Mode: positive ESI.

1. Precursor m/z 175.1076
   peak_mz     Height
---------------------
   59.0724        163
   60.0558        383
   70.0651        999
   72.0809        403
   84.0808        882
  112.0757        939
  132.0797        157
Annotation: Ion formula C7H15N2O3+; adduct and structure open. Class: Carboxylic acids and derivatives. Retention time: 1091 s. Energy setting: 50.
Assigned peaks: m/z 112.0757 C6H10NO+ (loss of CH5NO2) | m/z 84.0808 C5H10N+ (loss of C2H5NO3) | m/z 72.0809 C4H10N+ (loss of C3H5NO3) | m/z 70.0651 C4H8N+ (loss of C3H7NO3)
Chance of each structure for C7H14N2O3 [M+H]+: N-epsilon-Formyl-L-lysine, NC(CCCCNC=O)C(=O)O (0.20) | not listed (0.80)

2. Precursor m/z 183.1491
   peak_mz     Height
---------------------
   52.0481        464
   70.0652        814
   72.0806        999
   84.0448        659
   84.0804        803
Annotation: C10H19N2O+; most likely C10H18N2O as [M+H]+. No structure assigned. Class: Carboxylic acids and derivatives. Retention time: 1091 s. Energy setting: 50.
Assigned peaks: m/z 84.0804 C5H10N+ (loss of C5H9NO) | m/z 84.0448 C4H6NO+ (loss of C6H13N) | m/z 72.0806 C4H10N+ (loss of C6H9NO) | m/z 70.0652 C4H8N+ (loss of C6H11NO)
Chance of each structure for C10H18N2O [M+H]+: CC(C)C(N)C(=O)N1CCC2CC21 (0.15) | not listed (0.85)

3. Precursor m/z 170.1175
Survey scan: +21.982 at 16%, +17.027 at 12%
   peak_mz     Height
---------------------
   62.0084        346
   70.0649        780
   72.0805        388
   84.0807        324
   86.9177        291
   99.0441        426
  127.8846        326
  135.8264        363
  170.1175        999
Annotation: Ion formula C9H16NO2+; adduct and structure open. Retention time: 1091 s. Energy setting: 50.
Assigned peaks: m/z 170.1175 precursor | m/z 99.0441 C5H7O2+ (loss of C4H9N) | m/z 84.0807 C5H10N+ (loss of C4H6O2) | m/z 72.0805 C4H10N+ (loss of C5H6O2) | m/z 70.0649 C4H8N+ (loss of C5H8O2)

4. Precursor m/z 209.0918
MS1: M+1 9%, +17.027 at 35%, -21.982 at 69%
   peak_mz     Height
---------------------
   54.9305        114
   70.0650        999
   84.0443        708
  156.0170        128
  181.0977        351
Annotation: Ion formula C10H13N2O3+; adduct and structure open. Class: Carboxylic acids and derivatives. Retention time: 1091 s. Energy setting: 50.
Assigned peaks: m/z 181.0977 C9H13N2O2+ (loss of CO) | m/z 84.0443 C4H6NO+ (loss of C6H7NO2) | m/z 70.0650 C4H8N+ (loss of C6H5NO3)
Chance of each structure for C10H14N2O4 [M+H-H2O]+: PyroGlu-Pro, O=C1CCC(C(=O)N2CCCC2C(=O)O)N1 (0.15) | not listed (0.85)

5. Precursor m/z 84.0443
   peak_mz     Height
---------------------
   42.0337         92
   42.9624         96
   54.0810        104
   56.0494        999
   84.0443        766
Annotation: Ion formula C4H6NO+; adduct and structure open. May be an in-source fragment. Retention time: 1091 s. Energy setting: 50.
Assigned peaks: m/z 84.0443 precursor | m/z 56.0494 C3H6N+ (loss of CO) | m/z 42.0337 C2H4N+ (loss of C2H2O)

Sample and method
Species: Escherichia coli
MS platform: Thermo Orbitrap Exploris 240
Sample metadata: treatment: untreated growth control; strain: clinical isolate; material: culture supernatant; time: 0 h
Title: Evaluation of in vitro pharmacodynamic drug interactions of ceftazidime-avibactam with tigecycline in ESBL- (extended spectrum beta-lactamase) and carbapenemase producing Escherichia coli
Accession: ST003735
